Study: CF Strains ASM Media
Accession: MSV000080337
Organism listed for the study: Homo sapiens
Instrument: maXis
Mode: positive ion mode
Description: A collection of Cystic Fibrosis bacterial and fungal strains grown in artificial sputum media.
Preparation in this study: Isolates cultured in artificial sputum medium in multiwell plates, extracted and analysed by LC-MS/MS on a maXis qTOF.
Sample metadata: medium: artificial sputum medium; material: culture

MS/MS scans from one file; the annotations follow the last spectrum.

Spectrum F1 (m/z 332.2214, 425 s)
314.2099[10000] [C20H28NO2+], 286.2148[7495] [C19H28NO+], 287.2190[3508], 270.1841[2413] [C18H24NO+], 315.2134[1624],
332.2187[1572] [C20H30NO3+ precursor], 229.1469[1211], 244.1745[1144], 258.1497[1102] [C16H20NO2+], 174.0913[1017] [C11H12NO+],
271.1901[1001], 316.2200[984], 256.1691[950] [C17H22NO+], 330.3345[850], 202.0863[790] [C12H12NO2+],
285.3204[748], 276.1565[732], 245.1795[656]
Spectrum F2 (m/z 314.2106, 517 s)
175.0632[10000], 314.2118[6030] [C20H28NO2+ precursor], 146.0605[4580] [C9H8NO+], 186.0534[3281] [C11H8NO2+], 188.0707[3186] [C11H10NO2+],
176.0675[2920], 128.0511[2004], 216.1042[2004], 174.0555[1927] [C10H8NO2+], 159.0743[1412],
84.9314[1375], 189.0771[1317], 171.1116[1240], 92.0984[1202], 133.0522[1202],
148.0711[1164], 133.9549[1145], 214.0861[1145] [C13H12NO2+]
Spectrum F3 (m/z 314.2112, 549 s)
175.0618[10000], 186.0544[5283] [C11H8NO2+], 314.2106[4668] [C20H28NO2+ precursor], 188.0698[4521] [C11H10NO2+], 189.0785[2249],
146.0597[2014] [C9H8NO+], 147.0660[1548], 256.1175[1487], 200.0626[1241], 133.0521[1143],
202.0858[1057] [C12H12NO2+], 81.0705[946] [C6H9+], 186.0913[934] [C12H12NO+], 171.0309[897], 212.0082[836],
79.0535[823] [C6H7+], 128.0488[811] [C9H6N+], 176.0684[811]
Spectrum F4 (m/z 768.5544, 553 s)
627.5386[10000] [C41H71O4+], 184.0737[6929] [C5H15NO4P+], 628.5322[4209] [C40H70NO4+], 341.3029[3386] [C21H41O3+], 164.0114[2939] [C4H7NO4P+],
629.5610[2072], 623.5008[1982], 186.0749[1693] [C8H12NO4+], 276.7365[1693], 339.2956[1693],
94.9336[1648], 144.0637[1648], 111.1232[1581], 363.3352[1537], 381.2897[1537],
474.2378[1537], 555.3745[1537], 473.3435[1515]
Spectrum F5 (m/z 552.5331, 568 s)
264.2669[10000] [C18H34N+], 278.2855[3225] [C19H36N+], 265.2694[2367], 252.2686[2205] [C17H34N+], 411.3834[1980] [C26H51O3+],
282.2801[1755] [C18H36NO+], 550.6223[1428], 192.0222[1327], 386.2967[1327], 424.3234[1285],
228.1782[1266], 324.3098[1266], 334.3198[1266], 550.3970[1266], 266.2755[1245],
419.2993[1245], 263.2480[1224], 453.1973[1183]
Spectrum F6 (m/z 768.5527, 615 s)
627.5329[10000] [C41H71O4+], 184.0738[3408] [C5H15NO4P+], 628.5430[3408] [C37H75NO4P+], 625.5190[2791], 341.3037[2639] [C21H41O3+],
360.2614[2292], 195.0072[2051], 164.0087[2036], 151.0397[1599] [C8H7O3+], 203.1744[1538],
330.2803[1478] [C22H36NO+], 342.3063[1478], 171.1196[1372], 138.1398[1312], 766.5323[1267],
630.5518[1222], 81.0741[1131], 261.1686[1131] [C13H25O5+]

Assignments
F1 (332.2214): Composition C20H30NO3+; not identified further.
F2 (314.2106): C20H28NO2+; most likely C20H27NO2 as [M+H]+. No structure assigned. Likely class: Quinolines and derivatives.
Chance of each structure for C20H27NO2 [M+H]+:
- 1-hydroxy-2-[(Z)-undec-4-enyl]quinolin-4-one, CCCCCCC=CCCCc1cc(=O)c2ccccc2n1O (0.20)
- 2-((Z)-undec-4'-enyl)-4-hydroxyquinoline N-oxide, CCCCCCC=CCCCc1cc(O)c2ccccc2[n+]1[O-] (0.04)
- other (0.76)
F3 (314.2112): C20H28NO2+; most likely C20H27NO2 as [M+H]+. No structure assigned. Likely class: Quinolines and derivatives.
Chance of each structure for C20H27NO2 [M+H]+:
- 1-hydroxy-2-[(Z)-undec-4-enyl]quinolin-4-one, CCCCCCC=CCCCc1cc(=O)c2ccccc2n1O (0.18)
- 1-methoxy-3-methyl-2-[(E)-non-2-enyl]quinolin-4-one, CCCCCCC=CCc1c(C)c(=O)c2ccccc2n1OC (0.05)
- CCCCCCCC=CCc1[nH]c2ccccc2c(=O)c1OC (in silico) (0.03)
- other (0.74)
F4 (768.5544): Composition C43H79NO8P+; not identified further. Likely class: Glycerophospholipids.
F5 (552.5331): Cer 35:1;O2, C35H69NO3, [M+H]+; ceramide by its class-specific fragments.
F6 (768.5527): Composition C43H79NO8P+; not identified further.
